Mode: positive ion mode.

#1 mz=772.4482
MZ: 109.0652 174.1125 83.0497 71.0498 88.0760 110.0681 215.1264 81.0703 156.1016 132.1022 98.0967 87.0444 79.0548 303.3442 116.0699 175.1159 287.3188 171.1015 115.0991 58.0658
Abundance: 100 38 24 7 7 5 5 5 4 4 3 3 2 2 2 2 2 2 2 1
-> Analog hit: Turimycin H-5 | COC1C(O)CC(=O)OC(C)CC=CC=CC(O)C(C)CC(CC=O)C1OC1OC(C)C(OC2CC(C)(O)C(OC(=O)CC(C)C)C(C)O2)C(N(C)C)C1O | [M+H]+ | delta -14.0157 | -CH2. So [M+H]+ of C39H65NO14. Likely change: one CH2 fewer (demethylated form or lower homolog). The scaffold is a hypothesis. Retention 6.2 min.
Fragment ions: 58.0658: C3H8N+; 71.0498: C4H7O+; 79.0548: C6H7+; 81.0703: C6H9+; 83.0497: C5H7O+; 87.0444: C4H7O2+; 88.0760: C4H10NO+; 98.0967: C6H12N+; 109.0652: C7H9O+; 116.0699: C5H10NO2+; 132.1022: C6H14NO2+; 156.1016: C8H14NO2+; 171.1015: C9H15O3+; 174.1125: C8H16NO3+

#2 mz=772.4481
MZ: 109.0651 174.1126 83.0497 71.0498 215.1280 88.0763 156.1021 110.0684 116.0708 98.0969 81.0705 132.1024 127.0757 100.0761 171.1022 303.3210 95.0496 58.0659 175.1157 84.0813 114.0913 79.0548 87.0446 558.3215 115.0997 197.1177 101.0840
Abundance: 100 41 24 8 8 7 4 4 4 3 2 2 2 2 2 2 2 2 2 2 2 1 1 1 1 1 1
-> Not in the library, but it fragments like Turimycin H-5 (COC1C(O)CC(=O)OC(C)CC=CC=CC(O)C(C)CC(CC=O)C1OC1OC(C)C(OC2CC(C)(O)C(OC(=O)CC(C)C)C(C)O2)C(N(C)C)C1O) offset by -14.0157 = -CH2. Likely C39H65NO14, observed as [M+H]+. Suggests one CH2 fewer (demethylated form or lower homolog). Retention 6.1 min.
Fragment ions: 58.0659: C3H8N+; 71.0498: C4H7O+; 79.0548: C6H7+; 81.0705: C6H9+; 83.0497: C5H7O+; 84.0813: C5H10N+; 87.0446: C4H7O2+; 88.0763: C4H10NO+; 95.0496: C6H7O+; 98.0969: C6H12N+; 100.0761: C5H10NO+; 109.0651: C7H9O+; 114.0913: C6H12NO+; 116.0708: C5H10NO2+; 127.0757: C7H11O2+; 132.1024: C6H14NO2+; 156.1021: C8H14NO2+; 171.1022: C9H15O3+; 174.1126: C8H16NO3+; 197.1177: C11H17O3+; 215.1280: C11H19O4+

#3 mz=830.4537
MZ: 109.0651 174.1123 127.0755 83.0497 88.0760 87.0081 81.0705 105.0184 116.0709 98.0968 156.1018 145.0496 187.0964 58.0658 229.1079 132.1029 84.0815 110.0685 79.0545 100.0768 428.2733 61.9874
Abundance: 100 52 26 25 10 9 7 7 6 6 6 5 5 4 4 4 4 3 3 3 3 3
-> The ion is C41H68NO16+. Confidence 1.00. Retention 6.1 min.
Fragment ions: 58.0658: C3H8N+; 81.0705: C6H9+; 83.0497: C5H7O+; 87.0081: C3H3O3+; 88.0760: C4H10NO+; 98.0968: C6H12N+; 105.0184: C3H5O4+; 109.0651: C7H9O+; 116.0709: C5H10NO2+; 127.0755: C7H11O2+; 145.0496: C6H9O4+; 156.1018: C8H14NO2+; 174.1123: C8H16NO3+; 187.0964: C9H15O4+

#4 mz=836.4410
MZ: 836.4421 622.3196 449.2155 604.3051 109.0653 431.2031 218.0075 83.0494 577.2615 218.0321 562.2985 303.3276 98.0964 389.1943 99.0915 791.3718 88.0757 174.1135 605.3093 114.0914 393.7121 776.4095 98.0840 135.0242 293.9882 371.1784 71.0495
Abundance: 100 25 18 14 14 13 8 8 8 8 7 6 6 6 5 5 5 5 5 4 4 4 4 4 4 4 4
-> Likely formula C41H67NO15 ([M+Na]+, ion C41H67NNaO15+). Class: Carboxylic acids and derivatives. Confidence 0.93. Retention 6.1 min.
Fragment ions: 71.0495: C4H7O+; 83.0494: C5H7O+; 88.0757: C4H10NO+; 98.0964: C6H12N+; 109.0653: C7H9O+; 114.0914: C6H12NO+; 174.1135: C8H16NO3+; 389.1943: C20H30NaO6+; 449.2155: C22H34NaO8+; 562.2985: C28H45NNaO9+; 577.2615: C28H42NaO11+; 622.3196: C30H49NNaO11+; 836.4421: precursor
Possible structures for C41H67NO15 [M+Na]+ (probability): 0.48 Leucomycin V, 3-acetate 4B-butanoate, CCCC(=O)OC1C(C)OC(OC2C(C)OC(OC3C(CC=O)CC(C)C(O)C=CC=CCC(C)OC(=O)CC(OC(C)=O)C3OC)C(O)C2N(C)C)CC1(C)O; 0.05 CCCC(=O)OC1C(C)OC(OC2C(C)OC(OC3C(CC=O)CC(C)C(OC(C)=O)C=CC=CCC(C)OC(=O)CC(O)C3OC)C(O)C2N(C)C)CC1(C)O; 0.04 CCCC(=O)OC1(C)CC(OC2C(C)OC(OC3C(CC=O)CC(C)C(O)C=CC=CCC(C)OC(=O)CC(OC(C)=O)C3OC)C(O)C2N(C)C)OC(C)C1O; 0.43 none of these

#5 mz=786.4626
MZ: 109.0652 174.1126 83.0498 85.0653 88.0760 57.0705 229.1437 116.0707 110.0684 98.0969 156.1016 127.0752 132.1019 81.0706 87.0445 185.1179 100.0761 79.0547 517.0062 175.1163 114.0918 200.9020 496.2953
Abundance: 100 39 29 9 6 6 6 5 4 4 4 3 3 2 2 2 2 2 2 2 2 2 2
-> C40H67NO14, seen as [M+H]+. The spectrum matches Turimycin H-5, O=C1CC(O)C(OC)C(OC2OC(C)C(OC3CC(C)(O)C(OC(=O)CC(C)C)C(C)O3)C(N(C)C)C2O)C(CC=O)CC(C)C(O)C=CC=CCC(C)O1 (MSI level 2). Belongs to Organic oxygen compounds > Organooxygen compounds. Retention 6.2 min.
Fragment ions: 57.0705: C4H9+ from *CC(C)C; 79.0547: C6H7+; 81.0706: C6H9+; 83.0498: C5H7O+; 85.0653: C5H9O+ from *C(=O)CC(C)C; 87.0445: C4H7O2+; 88.0760: C4H10NO+; 98.0969: C6H12N+; 100.0761: C5H10NO+; 109.0652: C7H9O+; 114.0918: C6H12NO+; 116.0707: C5H10NO2+; 127.0752: C7H11O2+; 132.1019: C6H14NO2+; 156.1016: C8H14NO2+; 174.1126: C8H16NO3+; 185.1179: C10H17O3+; 229.1437: C12H21O4+ from *C1CC(C)(O)C(OC(=O)CC(C)C)C(C)O1

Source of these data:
Acquired on: Q Exactive HF
Preparation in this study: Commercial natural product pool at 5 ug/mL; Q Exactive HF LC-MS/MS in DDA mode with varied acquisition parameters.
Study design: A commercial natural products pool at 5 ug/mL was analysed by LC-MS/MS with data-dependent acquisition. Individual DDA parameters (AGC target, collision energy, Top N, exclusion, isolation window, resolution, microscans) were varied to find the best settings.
This injection: material: commercial natural products pool; dose: 5 ug/mL; method: DDA, isolation window setting 2
Project: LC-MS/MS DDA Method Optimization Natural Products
